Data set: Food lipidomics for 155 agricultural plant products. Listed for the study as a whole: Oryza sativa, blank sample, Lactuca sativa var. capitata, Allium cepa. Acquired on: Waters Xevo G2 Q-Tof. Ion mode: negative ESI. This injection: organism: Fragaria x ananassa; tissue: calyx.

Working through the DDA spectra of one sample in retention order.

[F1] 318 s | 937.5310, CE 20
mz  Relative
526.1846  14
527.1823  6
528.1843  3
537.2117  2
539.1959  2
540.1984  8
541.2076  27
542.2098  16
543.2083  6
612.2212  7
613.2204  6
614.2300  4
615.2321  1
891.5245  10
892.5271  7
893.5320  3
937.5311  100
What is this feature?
No annotation.

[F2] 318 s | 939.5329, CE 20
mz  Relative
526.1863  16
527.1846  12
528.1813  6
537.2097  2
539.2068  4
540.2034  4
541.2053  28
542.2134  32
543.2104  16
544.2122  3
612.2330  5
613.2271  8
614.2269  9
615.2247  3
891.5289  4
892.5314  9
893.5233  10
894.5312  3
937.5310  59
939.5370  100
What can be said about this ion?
Not annotated.

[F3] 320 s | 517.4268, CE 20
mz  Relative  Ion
125.0234  11  C6H5O3-
431.4162  8
433.4094  7
434.4095  2
473.4359  52  C32H57O2-
473.6810  2
474.4430  15
517.4213  100  precursor
What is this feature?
C33H57O4-; most likely C33H58O4 as [M-H]-. No structure assigned. Estimated probability 0.96.
Possible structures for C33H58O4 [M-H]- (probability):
- 14% CCCCCCCCCCCCCCCCCCCCCCCCCCC(=O)c1c(O)cc(O)cc1O (in silico)
- 86% something else
